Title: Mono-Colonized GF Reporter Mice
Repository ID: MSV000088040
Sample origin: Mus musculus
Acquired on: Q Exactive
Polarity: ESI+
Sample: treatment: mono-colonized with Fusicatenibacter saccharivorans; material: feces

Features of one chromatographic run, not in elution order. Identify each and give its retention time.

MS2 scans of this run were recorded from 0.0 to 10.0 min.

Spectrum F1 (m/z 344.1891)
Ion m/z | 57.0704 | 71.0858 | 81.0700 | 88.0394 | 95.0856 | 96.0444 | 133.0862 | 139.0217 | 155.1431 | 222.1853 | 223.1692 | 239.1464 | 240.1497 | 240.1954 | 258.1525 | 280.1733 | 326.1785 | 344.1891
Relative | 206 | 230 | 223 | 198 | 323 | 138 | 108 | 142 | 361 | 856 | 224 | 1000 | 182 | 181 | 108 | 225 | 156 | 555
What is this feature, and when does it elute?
Ion C17H30NO4S+, likely [M+H]+ of C17H29NO4S; structure open. Confidence 0.76. Retention 247 s.
Peaks: m/z 57.0704 C4H9+; m/z 71.0858 C5H11+; m/z 81.0700 C6H9+; m/z 88.0394 C3H6NO2+; m/z 95.0856 C7H11+; m/z 96.0444 C5H6NO+; m/z 139.0217 C7H7OS+; m/z 155.1431 C10H19O+ loss of C7H11NO3S; m/z 222.1853 C14H24NO+ loss of C3H6O3S; m/z 223.1692 C14H23O2+ loss of C3H7NO2S; m/z 239.1464 C14H23OS+ loss of C3H7NO3; m/z 240.1954 C14H26NO2+ loss of C3H4O2S; m/z 258.1525 C13H24NO2S+ loss of C4H6O2; m/z 280.1733 C16H26NOS+ loss of CH2O2 + H2O; m/z 326.1785 C17H28NO3S+ loss of H2O; m/z 344.1891 C17H30NO4S+ (precursor)

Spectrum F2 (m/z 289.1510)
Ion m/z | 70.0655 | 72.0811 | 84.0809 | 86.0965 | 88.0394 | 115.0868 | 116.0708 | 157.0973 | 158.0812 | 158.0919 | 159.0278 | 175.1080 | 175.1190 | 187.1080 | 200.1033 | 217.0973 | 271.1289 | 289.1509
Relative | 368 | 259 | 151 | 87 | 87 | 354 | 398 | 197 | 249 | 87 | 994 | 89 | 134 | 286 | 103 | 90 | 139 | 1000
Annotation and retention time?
The ion is C11H21N4O5+. Another ion of the same compound would help confirm this. Confidence 0.98. Retention 20 s.
Peaks: m/z 70.0655 C4H8N+; m/z 72.0811 C4H10N+; m/z 84.0809 C5H10N+; m/z 86.0965 C5H12N+; m/z 88.0394 C3H6NO2+; m/z 115.0868 C5H11N2O+ loss of C6H10N2O4; m/z 116.0708 C5H10NO2+ loss of C6H11N3O3; m/z 157.0973 C7H13N2O2+ loss of C4H8N2O3; m/z 158.0812 C7H12NO3+ loss of C4H9N3O2; m/z 158.0919 C6H12N3O2+ loss of C5H9NO3; m/z 159.0278 C4H5N3O4+•; m/z 175.1080 C7H15N2O3+ loss of C4H6N2O2; m/z 175.1190 C6H15N4O2+ loss of C5H6O3; m/z 187.1080 C8H15N2O3+ loss of C3H6N2O2; m/z 200.1033 C8H14N3O3+ loss of C3H7NO2; m/z 289.1509 C11H21N4O5+ (precursor)

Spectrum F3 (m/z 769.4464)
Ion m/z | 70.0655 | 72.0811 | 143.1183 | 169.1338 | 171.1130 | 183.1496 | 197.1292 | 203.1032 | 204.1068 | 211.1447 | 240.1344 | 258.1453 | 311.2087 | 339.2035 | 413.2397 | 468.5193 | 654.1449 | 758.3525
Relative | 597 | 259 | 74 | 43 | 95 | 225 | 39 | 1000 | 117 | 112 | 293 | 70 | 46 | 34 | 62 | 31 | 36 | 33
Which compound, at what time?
Ion C35H61N8O11+, likely [M+H]+ of C35H60N8O11; structure open. Confidence 0.91. Retention 159 s.
Peaks: m/z 70.0655 C4H8N+; m/z 72.0811 C4H10N+; m/z 143.1183 C7H15N2O+; m/z 169.1338 C9H17N2O+; m/z 171.1130 C8H15N2O2+; m/z 183.1496 C10H19N2O+; m/z 203.1032 C8H15N2O4+; m/z 211.1447 C11H19N2O2+; m/z 240.1344 C11H18N3O3+; m/z 311.2087 C15H27N4O3+

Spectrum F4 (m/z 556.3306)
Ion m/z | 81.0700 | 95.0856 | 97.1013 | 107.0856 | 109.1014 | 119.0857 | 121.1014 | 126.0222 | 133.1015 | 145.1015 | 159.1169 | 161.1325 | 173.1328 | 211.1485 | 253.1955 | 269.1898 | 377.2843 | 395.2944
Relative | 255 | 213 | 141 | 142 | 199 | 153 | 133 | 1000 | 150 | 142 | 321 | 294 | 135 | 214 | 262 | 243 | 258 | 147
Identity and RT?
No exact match. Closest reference: (((3a,7a,22S)-3,7,22-trihydroxy-24-oxocholan-24-yl)amino)ethanesulfonic acid, CC(CC(O)C(=O)NCCS(=O)(=O)O)C1CCC2C3C(O)CC4CC(O)CCC4(C)C3CCC12C ([M+H-H2O]+ 498.2884), shifted by +58.0419 (+C3H6O). 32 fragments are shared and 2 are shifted. Ion formula C29H50NO7S+. The formula is firmer than the structure. Retention 230 s.
Peaks: m/z 81.0700 C6H9+; m/z 95.0856 C7H11+; m/z 107.0856 C8H11+; m/z 109.1014 C8H13+; m/z 119.0857 C9H11+; m/z 121.1014 C9H13+; m/z 126.0222 C2H8NO3S+; m/z 133.1015 C10H13+; m/z 145.1015 C11H13+; m/z 159.1169 C12H15+; m/z 161.1325 C12H17+; m/z 173.1328 C13H17+; m/z 211.1485 C16H19+; m/z 269.1898 C19H25O+; m/z 395.2944 C27H39O2+ loss of C2H11NO5S

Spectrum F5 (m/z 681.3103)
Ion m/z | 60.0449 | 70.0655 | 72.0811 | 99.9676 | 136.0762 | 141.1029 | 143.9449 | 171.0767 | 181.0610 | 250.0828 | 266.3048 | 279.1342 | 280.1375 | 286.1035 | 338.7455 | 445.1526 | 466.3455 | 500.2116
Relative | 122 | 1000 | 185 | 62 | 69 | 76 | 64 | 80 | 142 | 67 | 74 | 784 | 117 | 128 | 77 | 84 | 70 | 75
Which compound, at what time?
Ion C30H45N6O12+, likely [M+H]+ of C30H44N6O12; structure open. Confidence 0.94. Retention 141 s.
Peaks: m/z 60.0449 C2H6NO+; m/z 70.0655 C4H8N+; m/z 72.0811 C4H10N+; m/z 136.0762 C8H10NO+; m/z 141.1029 C7H13N2O+; m/z 171.0767 C7H11N2O3+; m/z 181.0610 C8H9N2O3+; m/z 250.0828 C11H12N3O4+; m/z 279.1342 C14H19N2O4+; m/z 286.1035 C11H16N3O6+; m/z 445.1526 C12H25N6O12+
Chance of each structure for C30H44N6O12 [M+H]+: 0.19 CC(C)C(NC(=O)C(CO)NC(=O)C(CO)NC(=O)C(N)CCC(=O)O)C(=O)N1CCCC1C(=O)NC(Cc1ccc(O)cc1)C(=O)O (in silico); 0.81 not listed

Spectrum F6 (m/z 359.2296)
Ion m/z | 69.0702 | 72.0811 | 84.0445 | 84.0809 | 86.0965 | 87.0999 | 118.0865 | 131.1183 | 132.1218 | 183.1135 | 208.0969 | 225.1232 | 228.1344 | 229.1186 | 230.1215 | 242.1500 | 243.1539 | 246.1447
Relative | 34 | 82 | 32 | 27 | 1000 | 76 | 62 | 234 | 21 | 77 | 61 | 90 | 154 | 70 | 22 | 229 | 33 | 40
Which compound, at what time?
Ion C16H31N4O5+, likely [M+H]+ of C16H30N4O5; structure open. Confidence 0.98. Retention 130 s.
Peaks: m/z 72.0811 C4H10N+; m/z 86.0965 C5H12N+; m/z 118.0865 C5H12NO2+; m/z 131.1183 C6H15N2O+; m/z 183.1135 C9H15N2O2+ loss of C7H16N2O3; m/z 225.1232 C11H17N2O3+ loss of C5H14N2O2; m/z 228.1344 C10H18N3O3+ loss of C6H13NO2; m/z 229.1186 C10H17N2O4+ loss of C6H14N2O; m/z 242.1500 C11H20N3O3+ loss of C5H11NO2; m/z 246.1447 C10H20N3O4+ loss of C6H11NO
Chance of each structure for C16H30N4O5 [M+H]+: 0.19 Ile-Gln-Val, CCC(C)C(N)C(=O)NC(CCC(N)=O)C(=O)NC(C(=O)O)C(C)C; 0.11 Leu-Gln-Val, CC(C)CC(N)C(=O)NC(CCC(N)=O)C(=O)NC(C(=O)O)C(C)C; 0.70 not listed
